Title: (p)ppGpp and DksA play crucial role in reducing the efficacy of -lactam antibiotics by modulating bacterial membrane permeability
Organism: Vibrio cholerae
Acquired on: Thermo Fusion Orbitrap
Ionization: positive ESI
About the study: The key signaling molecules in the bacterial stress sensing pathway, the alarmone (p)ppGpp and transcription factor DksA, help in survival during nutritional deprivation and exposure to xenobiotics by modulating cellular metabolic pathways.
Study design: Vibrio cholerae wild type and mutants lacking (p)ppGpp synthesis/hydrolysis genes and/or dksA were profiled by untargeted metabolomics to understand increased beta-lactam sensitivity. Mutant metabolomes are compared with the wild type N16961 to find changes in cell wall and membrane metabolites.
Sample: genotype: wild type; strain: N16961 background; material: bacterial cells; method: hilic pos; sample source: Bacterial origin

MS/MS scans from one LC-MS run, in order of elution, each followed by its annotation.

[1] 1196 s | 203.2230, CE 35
58.0653[109] C3H8N+ (C7H19N3 lost)
70.8888[47]
72.0811[70] C4H10N+ (C6H17N3 lost)
84.0812[516] C5H10N+ (C5H17N3 lost)
94.0456[42]
95.8819[42]
112.1126[999]
129.1392[594] C7H17N2+ (*CCCCNCCCN)
192.9913[40]
203.2237[127] C10H27N4+ precursor
-> Putatively Spermine (C10H26N4, [M+H]+): N(CCCN)CCCCNCCCN

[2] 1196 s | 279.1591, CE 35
57.0702[227] C4H9+
59.0495[395] C3H7O+
60.0528[56]
71.0858[125] C5H11+
85.1014[71] C6H13+ (C10H10O4 lost)
103.0758[239] C5H11O2+ (C11H12O2 lost)
104.0789[68]
149.0238[999] C8H5O3+ (C8H18O lost)
201.0469[81]
219.0576[200]
-> Composition C16H23O4+; not identified further.
Candidates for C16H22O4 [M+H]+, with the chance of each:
  Diisobutyl phthalate, CC(C)COC(=O)c1ccccc1C(=O)OCC(C)C: 0.16
  Octyl hydrogen phthalate, CCCCCCCCOC(=O)c1ccccc1C(=O)O: 0.07
  Dibutyl phthalate, CCCCOC(=O)c1ccccc1C(=O)OCCCC: 0.05
  not listed: 0.72

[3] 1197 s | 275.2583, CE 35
52.0160[19]
57.0702[290] C4H9+
59.0495[999] C3H7O+
69.0701[30]
71.0859[635] C5H11+
83.0859[27]
85.1016[489] C6H13+ (C10H22O3 lost)
97.1013[21]
117.0914[73] C6H13O2+ (C10H22O lost)
135.1024[27]
-> C16H35O3+; most likely C16H34O3 as [M+H]+. No structure assigned.
Candidates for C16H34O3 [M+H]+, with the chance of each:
  1-(1-decoxypropan-2-yloxy)propan-2-ol, CCCCCCCCCCOCC(C)OCC(C)O: 0.11
  CC(C)CCCC(C)CCOCC(C)OCC(C)O (in silico): 0.08
  not listed: 0.81

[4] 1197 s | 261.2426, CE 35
57.0702[410] C4H9+
59.0495[999] C3H7O+
71.0859[262] C5H11+ (C10H22O3 lost)
72.8916[26]
85.1016[207] C6H13+ (C9H20O3 lost)
103.0758[370] C5H11O2+ (C10H22O lost)
112.8961[509]
-> C15H33O3+; most likely C15H32O3 as [M+H]+. No structure assigned. Class: Organooxygen compounds.
Candidates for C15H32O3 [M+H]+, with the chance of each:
  1-[2-(2-methoxyethoxy)ethoxy]decane, CCCCCCCCCCOCCOCCOC: 0.45
  not listed: 0.55

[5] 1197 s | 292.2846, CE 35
57.0337[31]
57.0702[423] C4H9+
59.0495[999] C3H7O+
71.0859[453] C5H11+
83.0857[23]
85.1016[420] C6H13+
99.1172[22]
117.0915[132] C6H13O2+ (C10H25NO lost)
135.1022[68] C6H15O3+ (C10H23N lost)
176.8760[26]
-> C16H38NO3+; most likely C16H34O3 as [M+NH4]+. No structure assigned.

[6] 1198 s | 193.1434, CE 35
57.0338[50] C3H5O+ (C6H16O3 lost)
59.0495[999] C3H7O+ (C6H14O3 lost)
60.9715[32]
62.0026[42]
91.1252[33]
154.1301[33]
180.0134[32]
-> Composition C9H21O4+; not identified further.
Candidates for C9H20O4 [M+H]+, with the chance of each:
  2-[2-(2-hydroxypropoxy)propoxy]propan-1-ol, CC(O)COC(C)COC(C)CO: 0.26
  CC(CO)OCCCOCCCO (in silico): 0.04
  CCOCCC(OCC)OCCO (in silico): 0.03
  not listed: 0.67

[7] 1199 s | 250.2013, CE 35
57.0338[999] C3H5O+ (C9H23NO3 lost)
59.0495[358] C3H7O+ (C9H21NO3 lost)
73.9961[46]
97.0648[61] C6H9O+ (C6H19NO3 lost)
100.0933[51]
115.0757[84] C6H11O2+ (C6H17NO2 lost)
117.0912[79] C6H13O2+ (C6H15NO2 lost)
157.1227[102] C9H17O2+ (C3H11NO2 lost)
176.8759[155]
209.2003[49]
-> Ion formula probably C12H28NO4+.

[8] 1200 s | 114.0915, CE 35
67.0544[18] C5H7+ (CH5NO lost)
68.0497[15] C4H6N+ (C2H6O lost)
69.0702[130] C5H9+ (CH3NO lost)
72.0810[14] C4H10N+ (C2H2O lost)
79.0546[115] C6H7+ (H2O + NH3 lost)
86.0967[16] C5H12N+ (CO lost)
95.0495[17]
96.0812[83] C6H10N+ (H2O lost)
97.0650[25] C6H9O+ (NH3 lost)
114.0918[999] C6H12NO+ precursor
-> Composition C6H12NO+; not identified further.

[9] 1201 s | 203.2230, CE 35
58.0653[118] C3H8N+ (C7H19N3 lost)
72.0810[76] C4H10N+ (C6H17N3 lost)
84.0812[481] C5H10N+ (C5H17N3 lost)
112.1125[999]
129.1390[544] C7H17N2+ (*CCCCNCCCN)
203.2230[67] C10H27N4+ precursor
-> Level 2: Spermine | C10H26N4 | [M+H]+ | NCCCNCCCCNCCCN. Belongs to Organic nitrogen compounds / Organonitrogen compounds.

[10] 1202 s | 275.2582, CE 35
57.0702[294] C4H9+
59.0495[999] C3H7O+
61.9640[18]
69.0702[41] C5H9+
71.0859[692] C5H11+
83.0858[21]
85.1016[481] C6H13+ (C10H22O3 lost)
117.0912[61] C6H13O2+ (C10H22O lost)
150.1535[17]
271.8771[18]
-> C16H35O3+; most likely C16H34O3 as [M+H]+. No structure assigned.
Candidates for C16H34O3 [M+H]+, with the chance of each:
  1-(1-decoxypropan-2-yloxy)propan-2-ol, CCCCCCCCCCOCC(C)OCC(C)O: 0.11
  CC(C)CCCC(C)CCOCC(C)OCC(C)O (in silico): 0.08
  not listed: 0.81

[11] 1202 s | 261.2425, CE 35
57.0702[391] C4H9+
59.0495[999] C3H7O+
71.0859[285] C5H11+ (C10H22O3 lost)
83.0626[34]
85.1017[227] C6H13+ (C9H20O3 lost)
95.0909[31]
103.0758[384] C5H11O2+ (C10H22O lost)
112.8962[508]
160.9024[39]
188.0796[32]
-> C15H33O3+; most likely C15H32O3 as [M+H]+. No structure assigned. Class: Organooxygen compounds.
Candidates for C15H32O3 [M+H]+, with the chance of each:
  1-[2-(2-methoxyethoxy)ethoxy]decane, CCCCCCCCCCOCCOCCOC: 0.45
  not listed: 0.55

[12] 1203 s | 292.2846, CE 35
57.0337[30]
57.0702[445] C4H9+
59.0495[999] C3H7O+
71.0859[496] C5H11+
85.1016[428] C6H13+
114.8935[20]
117.0914[152] C6H13O2+ (C10H25NO lost)
135.1021[78] C6H15O3+ (C10H23N lost)
141.1645[23]
275.2595[19]
-> C16H38NO3+; most likely C16H34O3 as [M+NH4]+. No structure assigned.

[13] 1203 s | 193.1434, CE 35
57.0337[56] C3H5O+ (C6H16O3 lost)
59.0495[999] C3H7O+ (C6H14O3 lost)
75.8882[33]
116.9976[37]
169.2148[32]
170.8953[31]
-> Composition C9H21O4+; not identified further.
Candidates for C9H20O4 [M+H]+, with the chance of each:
  2-[2-(2-hydroxypropoxy)propoxy]propan-1-ol, CC(O)COC(C)COC(C)CO: 0.26
  CC(CO)OCCCOCCCO (in silico): 0.04
  CCOCCC(OCC)OCCO (in silico): 0.03
  not listed: 0.67

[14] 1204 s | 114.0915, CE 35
55.0545[12] C4H7+ (C2H5NO lost)
67.0545[18] C5H7+ (CH5NO lost)
68.0497[14] C4H6N+ (C2H6O lost)
69.0703[104] C5H9+ (CH3NO lost)
72.0810[17] C4H10N+ (C2H2O lost)
79.0546[130] C6H7+ (H2O + NH3 lost)
95.0494[23]
96.0812[79] C6H10N+ (H2O lost)
97.0651[31] C6H9O+ (NH3 lost)
114.0918[999] C6H12NO+ precursor
-> Composition C6H12NO+; not identified further.

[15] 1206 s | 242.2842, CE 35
94.9301[127]
100.1125[196] C6H14N+ (C10H22 lost)
130.1594[35] C8H20N+ (C8H16 lost)
142.1595[330] C9H20N+ (C7H16 lost)
151.0468[22]
182.8776[24]
184.2066[56] C12H26N+ (C4H10 lost)
186.2222[154] C12H28N+ (C4H8 lost)
234.8144[21]
242.2850[999] C16H36N+ precursor
-> [M]+ of C16H36N: Tetrabutylammonium, CCCC[N+](CCCC)(CCCC)CCCC.
Candidates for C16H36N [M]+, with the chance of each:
  Tetrabutylammonium, CCCC[N+](CCCC)(CCCC)CCCC: 0.92
  not listed: 0.08

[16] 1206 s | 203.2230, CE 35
58.0654[138] C3H8N+ (C7H19N3 lost)
72.0810[55] C4H10N+ (C6H17N3 lost)
84.0812[444] C5H10N+ (C5H17N3 lost)
112.1126[999]
129.1391[769] C7H17N2+ (*CCCCNCCCN)
130.0128[46]
203.2237[109] C10H27N4+ precursor
-> [M+H]+, C10H26N4, NCCCNCCCCNCCCN, Spermine [level 2]

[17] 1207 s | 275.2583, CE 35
57.0702[298] C4H9+
59.0495[999] C3H7O+
69.0701[61] C5H9+
71.0859[665] C5H11+
85.1016[523] C6H13+ (C10H22O3 lost)
88.9813[19]
99.1172[23]
117.0912[78] C6H13O2+ (C10H22O lost)
135.1020[36]
163.0272[20]
-> C16H35O3+; most likely C16H34O3 as [M+H]+. No structure assigned.
Candidates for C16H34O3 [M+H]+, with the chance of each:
  1-(1-decoxypropan-2-yloxy)propan-2-ol, CCCCCCCCCCOCC(C)OCC(C)O: 0.11
  CC(C)CCCC(C)CCOCC(C)OCC(C)O (in silico): 0.08
  not listed: 0.81

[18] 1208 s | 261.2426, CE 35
57.0702[324] C4H9+
59.0495[999] C3H7O+
71.0858[259] C5H11+ (C10H22O3 lost)
85.1017[154] C6H13+ (C9H20O3 lost)
103.0758[338] C5H11O2+ (C10H22O lost)
112.8962[527]
121.0861[38]
160.9011[33]
180.9048[29]
-> C15H33O3+; most likely C15H32O3 as [M+H]+. No structure assigned. Class: Organooxygen compounds.
Candidates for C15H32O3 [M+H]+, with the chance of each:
  1-[2-(2-methoxyethoxy)ethoxy]decane, CCCCCCCCCCOCCOCCOC: 0.45
  not listed: 0.55

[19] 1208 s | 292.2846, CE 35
57.0337[30]
57.0702[471] C4H9+
59.0495[999] C3H7O+
69.0703[35]
71.0859[488] C5H11+
85.1016[450] C6H13+
117.0915[173] C6H13O2+ (C10H25NO lost)
135.1021[107] C6H15O3+ (C10H23N lost)
160.9018[30]
176.8757[31]
-> C16H38NO3+; most likely C16H34O3 as [M+NH4]+. No structure assigned.

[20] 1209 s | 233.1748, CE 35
57.0337[806] C3H5O+ (C9H20O3 lost)
59.0495[999] C3H7O+ (C9H18O3 lost)
84.9826[216]
90.0338[181]
208.8251[208]
-> Composition C12H25O4+; not identified further.
Candidates, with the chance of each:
  Tetrapropylene glycol, CC(O)COC(C)COC(C)COC(C)CO as [M+H-H2O]+: 0.21
  3-[3-(3-prop-2-enoxypropoxy)propoxy]propan-1-ol, C=CCOCCCOCCCOCCCO as [M+H]+: 0.03
  not listed: 0.76

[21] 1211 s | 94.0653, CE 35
53.0386[34] C4H5+ (C2H3N lost)
59.9489[40]
78.0338[41] C5H4N+ (CH4 lost)
79.0420[34] C5H5N+•
94.0656[999] C6H8N+ precursor
-> Composition C6H8N+; not identified further.

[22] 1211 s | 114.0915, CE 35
55.0545[11] C4H7+ (C2H5NO lost)
67.0544[18] C5H7+ (CH5NO lost)
68.0497[19] C4H6N+ (C2H6O lost)
69.0703[132] C5H9+ (CH3NO lost)
72.0810[11] C4H10N+ (C2H2O lost)
79.0546[150] C6H7+ (H2O + NH3 lost)
95.0494[17]
96.0812[74] C6H10N+ (H2O lost)
97.0651[26] C6H9O+ (NH3 lost)
114.0918[999] C6H12NO+ precursor
-> Composition C6H12NO+; not identified further.

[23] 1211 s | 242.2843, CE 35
57.0701[19]
58.0653[32]
94.9299[55]
100.1125[178] C6H14N+ (C10H22 lost)
112.8960[29]
130.1595[41] C8H20N+ (C8H16 lost)
142.1595[302] C9H20N+ (C7H16 lost)
184.2064[52] C12H26N+ (C4H10 lost)
186.2221[111] C12H28N+ (C4H8 lost)
242.2849[999] C16H36N+ precursor
-> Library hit: Tetrabutylammonium; C16H36N; [M]+; CCCC[N+](CCCC)(CCCC)CCCC.

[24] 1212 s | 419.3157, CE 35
57.0701[205] C4H9+
71.0859[611] C5H11+
85.1014[355] C6H13+
94.9297[169]
112.8962[639]
149.0237[999] C8H5O3+
174.0230[124]
180.0248[123]
243.1598[135] C13H23O4+ (C13H20 lost)
354.1862[155]
-> C26H43O4+; most likely C26H42O4 as [M+H]+. No structure assigned. Class: Benzene and substituted derivatives.
Candidates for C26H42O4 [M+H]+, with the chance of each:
  Diisononyl phthalate, CC(C)CCCCCCOC(=O)c1ccccc1C(=O)OCCCCCCC(C)C: 0.30
  Bis(3,5,5-trimethylhexyl) phthalate, CC(CCOC(=O)c1ccccc1C(=O)OCCC(C)CC(C)(C)C)CC(C)(C)C: 0.06
  Dinonyl phthalate, CCCCCCCCCOC(=O)c1ccccc1C(=O)OCCCCCCCCC: 0.04
  Octyl decyl phthalate, CCCCCCCCCCOC(=O)c1ccccc1C(=O)OCCCCCCCC: 0.03
  not listed: 0.57

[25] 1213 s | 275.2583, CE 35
57.0702[342] C4H9+
59.0495[999] C3H7O+
69.0701[30]
71.0859[623] C5H11+
83.0859[22]
85.1016[557] C6H13+ (C10H22O3 lost)
99.1170[23]
99.8638[22]
117.0913[81] C6H13O2+ (C10H22O lost)
195.9485[22]
-> C16H35O3+; most likely C16H34O3 as [M+H]+. No structure assigned.
Candidates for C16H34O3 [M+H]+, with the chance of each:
  1-(1-decoxypropan-2-yloxy)propan-2-ol, CCCCCCCCCCOCC(C)OCC(C)O: 0.11
  CC(C)CCCC(C)CCOCC(C)OCC(C)O (in silico): 0.08
  not listed: 0.81

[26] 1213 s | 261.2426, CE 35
57.0702[453] C4H9+
59.0495[999] C3H7O+
71.0859[286] C5H11+ (C10H22O3 lost)
85.1017[194] C6H13+ (C9H20O3 lost)
97.8963[30]
103.0758[340] C5H11O2+ (C10H22O lost)
112.8962[657]
230.7798[36]
-> C15H33O3+; most likely C15H32O3 as [M+H]+. No structure assigned.
Candidates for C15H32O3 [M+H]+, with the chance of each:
  1-[2-(2-methoxyethoxy)ethoxy]decane, CCCCCCCCCCOCCOCCOC: 0.45
  not listed: 0.55

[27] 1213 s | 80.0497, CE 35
52.9019[5]
53.0389[92] C4H5+ (HCN lost)
80.0499[999] C5H6N+ precursor
-> Composition C5H6N+; not identified further.

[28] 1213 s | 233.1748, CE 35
57.0339[999] C3H5O+ (C9H20O3 lost)
59.0494[378] C3H7O+ (C9H18O3 lost)
81.0702[78] C6H9+ (C6H16O4 lost)
98.1151[61]
100.1367[63]
115.0757[88] C6H11O2+ (C6H14O2 lost)
156.1768[64]
176.8762[86]
-> Composition C12H25O4+; not identified further.
Candidates, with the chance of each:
  C=CCOCC(C)OCC(C)OCC(C)O as [M+H]+: 0.05
  Tetrapropylene glycol, CC(O)COC(C)COC(C)COC(C)CO as [M+H-H2O]+: 0.05
  not listed: 0.90

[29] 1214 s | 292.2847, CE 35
57.0337[33]
57.0702[438] C4H9+
59.0495[999] C3H7O+
69.0702[38]
71.0859[443] C5H11+
85.1016[365] C6H13+
99.1170[36]
117.0914[131] C6H13O2+ (C10H25NO lost)
135.1019[70] C6H15O3+ (C10H23N lost)
141.1646[32]
-> C16H38NO3+; most likely C16H34O3 as [M+NH4]+. No structure assigned.

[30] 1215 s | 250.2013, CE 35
57.0339[999] C3H5O+ (C9H23NO3 lost)
59.0495[337] C3H7O+ (C9H21NO3 lost)
69.0702[50] C5H9+ (C7H19NO4 lost)
99.0807[52] C6H11O+ (C6H17NO3 lost)
115.0756[91] C6H11O2+ (C6H17NO2 lost)
156.0987[47]
157.1226[109] C9H17O2+ (C3H11NO2 lost)
176.8757[190]
199.8358[51]
-> Ion formula probably C12H28NO4+.
